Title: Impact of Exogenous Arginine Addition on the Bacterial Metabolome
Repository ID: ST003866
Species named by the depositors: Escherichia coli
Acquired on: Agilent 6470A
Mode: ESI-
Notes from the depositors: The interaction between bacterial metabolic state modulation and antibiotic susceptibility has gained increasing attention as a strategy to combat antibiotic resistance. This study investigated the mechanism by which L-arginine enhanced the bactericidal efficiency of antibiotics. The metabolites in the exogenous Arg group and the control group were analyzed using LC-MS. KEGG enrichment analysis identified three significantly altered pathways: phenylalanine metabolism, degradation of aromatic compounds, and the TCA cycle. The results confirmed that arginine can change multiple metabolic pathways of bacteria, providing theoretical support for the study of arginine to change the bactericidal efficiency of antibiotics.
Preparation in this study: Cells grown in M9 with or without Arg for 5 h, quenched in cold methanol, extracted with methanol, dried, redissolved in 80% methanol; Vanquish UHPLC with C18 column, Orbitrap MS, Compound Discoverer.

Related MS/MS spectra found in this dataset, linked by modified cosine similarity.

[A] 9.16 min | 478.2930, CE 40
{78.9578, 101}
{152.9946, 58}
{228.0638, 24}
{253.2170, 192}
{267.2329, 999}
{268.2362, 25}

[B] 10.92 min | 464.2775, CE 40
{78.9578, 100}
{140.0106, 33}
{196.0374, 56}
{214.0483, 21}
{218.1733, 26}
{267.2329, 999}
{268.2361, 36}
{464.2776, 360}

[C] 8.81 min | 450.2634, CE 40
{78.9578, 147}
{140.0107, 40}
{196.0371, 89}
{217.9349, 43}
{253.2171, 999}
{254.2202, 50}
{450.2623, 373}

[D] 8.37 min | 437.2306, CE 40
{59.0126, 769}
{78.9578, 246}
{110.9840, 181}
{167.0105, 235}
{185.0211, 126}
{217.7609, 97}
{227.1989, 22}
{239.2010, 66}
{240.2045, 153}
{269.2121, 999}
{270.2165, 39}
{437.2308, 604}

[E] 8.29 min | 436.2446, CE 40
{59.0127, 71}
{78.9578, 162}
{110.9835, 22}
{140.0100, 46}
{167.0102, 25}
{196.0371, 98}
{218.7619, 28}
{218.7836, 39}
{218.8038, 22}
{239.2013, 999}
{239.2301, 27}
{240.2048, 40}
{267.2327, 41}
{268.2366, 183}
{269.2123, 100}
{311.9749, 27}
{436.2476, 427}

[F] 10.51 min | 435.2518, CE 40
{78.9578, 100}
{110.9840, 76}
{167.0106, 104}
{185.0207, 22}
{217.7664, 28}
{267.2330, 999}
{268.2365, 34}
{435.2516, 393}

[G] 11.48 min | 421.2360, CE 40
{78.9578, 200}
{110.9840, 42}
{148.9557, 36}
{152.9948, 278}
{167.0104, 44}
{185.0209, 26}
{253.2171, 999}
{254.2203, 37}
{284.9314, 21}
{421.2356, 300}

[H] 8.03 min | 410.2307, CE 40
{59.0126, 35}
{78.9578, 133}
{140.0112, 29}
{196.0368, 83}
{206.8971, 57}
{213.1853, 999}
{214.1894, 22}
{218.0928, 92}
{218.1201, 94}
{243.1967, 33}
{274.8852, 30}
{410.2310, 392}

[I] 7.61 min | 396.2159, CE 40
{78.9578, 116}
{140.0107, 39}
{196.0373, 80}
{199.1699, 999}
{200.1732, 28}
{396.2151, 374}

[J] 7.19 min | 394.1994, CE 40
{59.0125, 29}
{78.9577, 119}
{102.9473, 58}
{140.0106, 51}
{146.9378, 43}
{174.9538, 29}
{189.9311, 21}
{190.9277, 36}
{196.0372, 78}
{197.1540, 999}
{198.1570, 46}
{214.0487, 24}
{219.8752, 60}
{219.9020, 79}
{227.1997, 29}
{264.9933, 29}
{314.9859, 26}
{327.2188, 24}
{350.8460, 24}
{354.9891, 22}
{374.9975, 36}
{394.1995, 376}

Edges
B = F +CH3N (29.0258)
F = G +CH2 (14.0158)
D = F +O -CH2 (1.9788)
B = I +C5H8 (68.0616)
B = C +CH2 (14.0141)
A = B +CH2 (14.0155)
B = H +C4H6 (54.0468)
B = E +C2H4 (28.0329)
B = J +C5H10 (70.0782)

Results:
F: [M-H]- of LPA 18:1, C21H41O7P.
B: Fragments are those of a lysophosphatidylethanolamine. Mass fits LPE 17:1, C22H44NO7P, as [M-H]-.
G: Composition C20H38O7P-; not identified further. (p = 0.97)
D: Best ion formula, uncertain: C20H38O8P-. (p = 0.85)
I: lysophosphatidylethanolamine; LPE 12:0; C17H36NO7P; [M-H]-. The spectrum gives chain length, not branching or attachment site.
C: [M-H]- of LPE 16:1, C21H42NO7P (rule-based lipid annotation). Double-bond position and branching are not determined.
A: Best ion formula, uncertain: C23H45NO7P-.
H: [M-H]- of LPE 13:0, C18H38NO7P (rule-based lipid annotation).
E: Lipid: LPE 15:1 (C20H40NO7P, [M-H]-).
J: Level 3: LPE 12:1 | C17H34NO7P | [M-H]-.
